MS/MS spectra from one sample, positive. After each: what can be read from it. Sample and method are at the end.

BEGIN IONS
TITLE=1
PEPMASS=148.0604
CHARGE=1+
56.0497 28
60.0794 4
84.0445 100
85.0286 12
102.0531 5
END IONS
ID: [M+H]+, C5H9NO4, NC(CCC(=O)O)C(=O)O, glutamic acid [level 2]. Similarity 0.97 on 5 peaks. Elutes at 38.0 min.
Annotated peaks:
56.0497 C3H6N+ (loss of C2H4O4)
84.0445 C4H6NO+ (loss of CH2O2 + H2O)
85.0286 C4H5O2+ (loss of CH5NO2)

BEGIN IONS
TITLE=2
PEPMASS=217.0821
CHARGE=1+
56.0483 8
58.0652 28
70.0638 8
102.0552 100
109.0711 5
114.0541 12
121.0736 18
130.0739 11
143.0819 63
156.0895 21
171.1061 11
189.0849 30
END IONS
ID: Likely formula C8H12N2O5 ([M+H]+, ion C8H13N2O5+). (p = 0.92). Elutes at 38.0 min.
Ranked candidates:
2-[4-(carboxymethyl)-3-oxopiperazin-1-yl]acetic acid, O=C(O)CN1CCN(CC(=O)O)C(=O)C1 as [M+H]+ (39%)
Ethylenediaminetriacetic acid, O=C(O)CNCCN(CC(=O)O)CC(=O)O as [M+H-H2O]+ (10%)
other (51%)
Annotated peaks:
56.0483 C3H6N+
58.0652 C3H8N+
70.0638 C4H8N+
102.0552 C4H8NO2+
114.0541 C5H8NO2+
143.0819 C6H11N2O2+ (loss of C2H2O3)

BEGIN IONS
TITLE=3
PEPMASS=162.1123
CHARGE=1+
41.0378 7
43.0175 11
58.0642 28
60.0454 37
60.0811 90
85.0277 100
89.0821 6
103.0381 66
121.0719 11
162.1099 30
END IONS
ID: Composition C7H16NO3+; not identified further. Class: Organonitrogen compounds. (p = 1.00). Elutes at 37.3 min.
Annotated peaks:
41.0378 C3H5+
43.0175 C2H3O+
58.0642 C3H8N+
60.0454 C2H6NO+
60.0811 C3H10N+
85.0277 C4H5O2+ (loss of C3H11NO)
103.0381 C4H7O3+ (loss of C3H9N)

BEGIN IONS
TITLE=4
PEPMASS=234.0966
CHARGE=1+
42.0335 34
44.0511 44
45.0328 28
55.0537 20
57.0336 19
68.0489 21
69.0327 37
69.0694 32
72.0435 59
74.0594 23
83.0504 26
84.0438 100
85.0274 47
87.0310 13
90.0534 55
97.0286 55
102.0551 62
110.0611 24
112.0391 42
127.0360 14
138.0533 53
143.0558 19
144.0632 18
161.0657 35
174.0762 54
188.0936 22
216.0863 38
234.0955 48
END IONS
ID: Composition C9H16NO6+; not identified further. (p = 0.98). Elutes at 37.8 min.
Annotated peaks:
42.0335 C2H4N+
45.0328 C2H5O+
55.0537 C4H7+
57.0336 C3H5O+
68.0489 C4H6N+
69.0327 C4H5O+
69.0694 C5H9+
72.0435 C3H6NO+
74.0594 C3H8NO+
83.0504 C5H7O+
84.0438 C4H6NO+
85.0274 C4H5O2+
97.0286 C5H5O2+
102.0551 C4H8NO2+
110.0611 C6H8NO+
112.0391 C5H6NO2+
174.0762 C7H12NO4+ (loss of C2H4O2)
216.0863 C9H14NO5+ (loss of H2O)
234.0955 C9H16NO6+ precursor

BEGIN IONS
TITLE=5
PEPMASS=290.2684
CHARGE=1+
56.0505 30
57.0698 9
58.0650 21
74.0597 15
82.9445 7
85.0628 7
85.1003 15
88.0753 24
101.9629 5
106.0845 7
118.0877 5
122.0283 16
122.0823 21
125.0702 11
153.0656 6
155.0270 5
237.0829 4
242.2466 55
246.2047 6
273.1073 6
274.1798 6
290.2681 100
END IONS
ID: Composition C16H36NO3+; not identified further. Class: Organonitrogen compounds. (p = 0.99). Elutes at 37.1 min.
Ranked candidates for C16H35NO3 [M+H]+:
N,N-bis(2-hydroxyethyl)dodecan-1-amine oxide, CCCCCCCCCCCC[N+]([O-])(CCO)CCO (52%)
other (48%)
Annotated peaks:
56.0505 C3H6N+
57.0698 C4H9+
58.0650 C3H8N+
74.0597 C3H8NO+
85.1003 C6H13+
88.0753 C4H10NO+
122.0823 C4H12NO3+
242.2466 C15H32NO+ (loss of CH4O2)
246.2047 C13H28NO3+ (loss of C3H8)
290.2681 C16H36NO3+ precursor

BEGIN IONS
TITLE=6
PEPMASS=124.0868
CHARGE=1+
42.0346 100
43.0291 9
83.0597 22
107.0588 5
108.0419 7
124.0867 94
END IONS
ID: Composition C6H10N3+; not identified further. (p = 0.98). Elutes at 37.0 min.
Annotated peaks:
42.0346 C2H4N+ (loss of C4H6N2)
83.0597 C4H7N2+ (loss of C2H3N)
124.0867 C6H10N3+ precursor

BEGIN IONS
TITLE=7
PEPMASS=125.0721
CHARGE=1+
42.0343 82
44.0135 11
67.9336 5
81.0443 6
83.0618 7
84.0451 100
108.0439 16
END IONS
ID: Composition C6H9N2O+; not identified further. (p = 0.91). Elutes at 38.1 min.
Annotated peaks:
42.0343 C2H4N+ (loss of C4H5NO)
44.0135 CH2NO+ (loss of C5H7N)
81.0443 C4H5N2+ (loss of C2H4O)
84.0451 C4H6NO+ (loss of C2H3N)
108.0439 C6H6NO+ (loss of NH3)

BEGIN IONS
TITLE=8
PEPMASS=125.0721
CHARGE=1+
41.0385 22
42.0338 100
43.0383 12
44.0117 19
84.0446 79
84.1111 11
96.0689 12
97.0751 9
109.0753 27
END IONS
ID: Composition C6H9N2O+; not identified further. (p = 0.91). Elutes at 37.3 min.
Annotated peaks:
41.0385 C3H5+ (loss of C3H4N2O)
42.0338 C2H4N+ (loss of C4H5NO)
84.0446 C4H6NO+ (loss of C2H3N)
97.0751 C5H9N2+ (loss of CO)

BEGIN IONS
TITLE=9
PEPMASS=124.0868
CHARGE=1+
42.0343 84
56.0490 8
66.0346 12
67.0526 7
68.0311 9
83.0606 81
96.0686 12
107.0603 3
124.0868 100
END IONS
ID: Composition C6H10N3+; not identified further. Possibly formed in the source. (p = 1.00). Elutes at 38.1 min.
Annotated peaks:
42.0343 C2H4N+ (loss of C4H6N2)
56.0490 C3H6N+ (loss of C3H4N2)
66.0346 C4H4N+ (loss of C2H6N2)
83.0606 C4H7N2+ (loss of C2H3N)
107.0603 C6H7N2+ (loss of NH3)
124.0868 C6H10N3+ precursor

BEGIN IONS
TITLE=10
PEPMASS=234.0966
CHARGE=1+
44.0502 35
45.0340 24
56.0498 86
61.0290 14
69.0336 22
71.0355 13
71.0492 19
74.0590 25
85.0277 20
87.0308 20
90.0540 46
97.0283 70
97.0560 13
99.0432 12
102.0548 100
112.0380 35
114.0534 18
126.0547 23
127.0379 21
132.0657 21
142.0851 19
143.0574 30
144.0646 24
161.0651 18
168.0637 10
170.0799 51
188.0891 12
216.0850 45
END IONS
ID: Composition C9H16NO6+; not identified further. Class: Carboxylic acids and derivatives. (p = 0.99). Elutes at 37.2 min.
Annotated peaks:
44.0502 C2H6N+
45.0340 C2H5O+
56.0498 C3H6N+
61.0290 C2H5O2+
69.0336 C4H5O+
71.0492 C4H7O+
74.0590 C3H8NO+
85.0277 C4H5O2+
90.0540 C3H8NO2+
97.0283 C5H5O2+
99.0432 C5H7O2+
102.0548 C4H8NO2+
112.0380 C5H6NO2+
126.0547 C6H8NO2+
127.0379 C6H7O3+
132.0657 C5H10NO3+
142.0851 C7H12NO2+ (loss of C2H4O4)
144.0646 C6H10NO3+ (loss of C3H6O3)
170.0799 C8H12NO3+ (loss of CH2O2 + H2O)
216.0850 C9H14NO5+ (loss of H2O)

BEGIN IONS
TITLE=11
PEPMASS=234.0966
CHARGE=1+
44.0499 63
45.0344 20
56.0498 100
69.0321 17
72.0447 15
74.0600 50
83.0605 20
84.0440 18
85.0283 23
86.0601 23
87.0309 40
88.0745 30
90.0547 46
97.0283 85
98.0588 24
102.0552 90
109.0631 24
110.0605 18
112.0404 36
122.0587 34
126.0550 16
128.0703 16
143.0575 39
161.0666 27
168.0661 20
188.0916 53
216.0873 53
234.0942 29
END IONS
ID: Composition C9H16NO6+; not identified further. Class: Carboxylic acids and derivatives. (p = 0.99). Elutes at 37.3 min.
Annotated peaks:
44.0499 C2H6N+
45.0344 C2H5O+
56.0498 C3H6N+
72.0447 C3H6NO+
74.0600 C3H8NO+
84.0440 C4H6NO+
85.0283 C4H5O2+
86.0601 C4H8NO+
88.0745 C4H10NO+
90.0547 C3H8NO2+
97.0283 C5H5O2+
98.0588 C5H8NO+
102.0552 C4H8NO2+
110.0605 C6H8NO+
112.0404 C5H6NO2+
122.0587 C7H8NO+
126.0550 C6H8NO2+
128.0703 C6H10NO2+
168.0661 C8H10NO3+ (loss of CH6O3)
188.0916 C8H14NO4+ (loss of CH2O2)
216.0873 C9H14NO5+ (loss of H2O)
234.0942 C9H16NO6+ precursor

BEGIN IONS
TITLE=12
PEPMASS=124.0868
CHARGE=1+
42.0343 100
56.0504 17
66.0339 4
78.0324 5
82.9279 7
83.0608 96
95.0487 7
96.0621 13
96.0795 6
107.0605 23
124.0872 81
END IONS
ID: Composition C6H10N3+; not identified further. (p = 1.00). Elutes at 37.5 min.
Annotated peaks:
42.0343 C2H4N+ (loss of C4H6N2)
56.0504 C3H6N+ (loss of C3H4N2)
66.0339 C4H4N+ (loss of C2H6N2)
83.0608 C4H7N2+ (loss of C2H3N)
107.0605 C6H7N2+ (loss of NH3)
124.0872 C6H10N3+ precursor

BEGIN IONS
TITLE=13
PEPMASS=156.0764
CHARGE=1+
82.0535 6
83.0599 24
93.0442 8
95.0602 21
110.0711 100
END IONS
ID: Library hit: histidine; C6H9N3O2; [M+H]+; NC(Cc1c[nH]cn1)C(=O)O. Elutes at 37.9 min.
Annotated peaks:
83.0599 C4H7N2+ (loss of C2H3NO2)
93.0442 C5H5N2+ (loss of CH5NO2)
95.0602 C5H7N2+ (loss of CH3NO2)
110.0711 C5H8N3+ histidine immonium

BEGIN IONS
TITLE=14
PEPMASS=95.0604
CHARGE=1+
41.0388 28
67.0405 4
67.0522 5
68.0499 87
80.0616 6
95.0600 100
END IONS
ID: Likely formula C5H6N2 ([M+H]+, ion C5H7N2+). (p = 0.99). Elutes at 38.2 min.
Annotated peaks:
41.0388 C3H5+ (loss of C2H2N2)
68.0499 C4H6N+ (loss of HCN)
95.0600 C5H7N2+ precursor

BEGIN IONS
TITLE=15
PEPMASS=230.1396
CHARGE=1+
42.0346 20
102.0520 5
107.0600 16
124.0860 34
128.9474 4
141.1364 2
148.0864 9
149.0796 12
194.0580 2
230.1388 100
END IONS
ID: Composition C12H16N5+; not identified further. Class: Diazines. (p = 0.94). Elutes at 38.1 min.
Annotated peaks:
42.0346 C2H4N+
107.0600 C6H7N2+
124.0860 C6H10N3+
148.0864 C8H10N3+ (loss of C4H6N2)
230.1388 C12H16N5+ precursor

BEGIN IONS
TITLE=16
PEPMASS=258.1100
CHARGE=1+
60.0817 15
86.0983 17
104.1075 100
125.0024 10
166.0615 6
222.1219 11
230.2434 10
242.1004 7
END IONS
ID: C8H20NO6P, [M+H]+: Glycero-3-phosphocholine or an isomer (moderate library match). C[N+](C)(C)CCOP(=O)([O-])OCC(O)CO. (Lipids and lipid-like molecules / Glycerophospholipids). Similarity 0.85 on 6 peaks. Elutes at 37.5 min.
Annotated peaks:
60.0817 C3H10N+
104.1075 C5H14NO+
166.0615 C5H13NO3P+ (loss of C3H8O3)

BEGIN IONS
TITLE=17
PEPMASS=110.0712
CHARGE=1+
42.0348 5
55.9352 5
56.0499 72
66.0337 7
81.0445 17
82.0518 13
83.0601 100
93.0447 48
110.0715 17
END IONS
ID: Composition C5H8N3+; not identified further. (p = 1.00). Elutes at 37.9 min.
Annotated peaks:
42.0348 C2H4N+ (loss of C3H4N2)
56.0499 C3H6N+ (loss of C2H2N2)
66.0337 C4H4N+ (loss of CH4N2)
81.0445 C4H5N2+ (loss of CH3N)
83.0601 C4H7N2+ (loss of HCN)
93.0447 C5H5N2+ (loss of NH3)
110.0715 C5H8N3+ precursor

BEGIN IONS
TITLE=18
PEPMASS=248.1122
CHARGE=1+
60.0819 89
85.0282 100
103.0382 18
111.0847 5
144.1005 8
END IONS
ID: CAR 3:1;O2, C10H17NO6, [M+H]+; acylcarnitine by its class-specific fragments. The places of the oxygens and of any double bond are not determined. Elutes at 38.2 min.
Annotated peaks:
60.0819 C3H10N+
85.0282 C4H5O2+
103.0382 C4H7O3+
144.1005 C7H14NO2+

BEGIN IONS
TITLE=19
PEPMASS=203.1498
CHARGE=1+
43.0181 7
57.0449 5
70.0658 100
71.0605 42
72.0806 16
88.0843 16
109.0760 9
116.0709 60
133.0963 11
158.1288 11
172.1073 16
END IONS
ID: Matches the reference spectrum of Symmetric dimethylarginine. Formula C8H18N4O2, ion [M+H]+, structure CN=C(NC)NCCCC(N)C(=O)O. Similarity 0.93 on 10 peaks. Elutes at 37.8 min.
Annotated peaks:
57.0449 C2H5N2+
70.0658 C4H8N+
71.0605 C3H7N2+
72.0806 C4H10N+
116.0709 C5H10NO2+ (loss of C3H9N3)
133.0963 C5H13N2O2+ (loss of C3H6N2)
158.1288 C7H16N3O+ (loss of CH3NO)
172.1073 C7H14N3O2+ (loss of CH5N)

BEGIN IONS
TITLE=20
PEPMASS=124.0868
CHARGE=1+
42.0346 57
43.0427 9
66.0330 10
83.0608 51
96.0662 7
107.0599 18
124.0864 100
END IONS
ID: Composition C6H10N3+; not identified further. (p = 1.00). Elutes at 37.5 min.
Annotated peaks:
42.0346 C2H4N+ (loss of C4H6N2)
66.0330 C4H4N+ (loss of C2H6N2)
83.0608 C4H7N2+ (loss of C2H3N)
107.0599 C6H7N2+ (loss of NH3)
124.0864 C6H10N3+ precursor

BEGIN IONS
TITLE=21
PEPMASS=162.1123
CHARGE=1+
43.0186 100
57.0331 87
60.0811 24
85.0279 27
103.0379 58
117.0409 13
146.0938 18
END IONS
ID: Composition C7H16NO3+; not identified further. (p = 0.99). Elutes at 37.5 min.
Annotated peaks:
43.0186 C2H3O+
57.0331 C3H5O+
60.0811 C3H10N+
85.0279 C4H5O2+ (loss of C3H11NO)
103.0379 C4H7O3+ (loss of C3H9N)

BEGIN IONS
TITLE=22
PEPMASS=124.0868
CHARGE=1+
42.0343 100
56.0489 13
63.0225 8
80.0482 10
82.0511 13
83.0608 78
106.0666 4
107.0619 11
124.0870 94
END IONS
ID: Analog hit: 2,3,5-Trimethylpyrazine | Cc1cnc(C)c(C)n1 | [M+H]+ | delta +0.9952 | +N -CH. (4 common, 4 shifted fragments) Formula C6H9N3, [M+H]+. The formula is firmer than the structure. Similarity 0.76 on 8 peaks. Elutes at 38.1 min.
Annotated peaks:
42.0343 C2H4N+ (loss of C4H6N2)
56.0489 C3H6N+ (loss of C3H4N2)
80.0482 C5H6N+ (loss of CH4N2)
83.0608 C4H7N2+ (loss of C2H3N)
124.0870 C6H10N3+ precursor

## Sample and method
Organism: Homo sapiens
Acquired on: 6545 Q-TOF LC/MS
Dose: 10 uL injection
Study: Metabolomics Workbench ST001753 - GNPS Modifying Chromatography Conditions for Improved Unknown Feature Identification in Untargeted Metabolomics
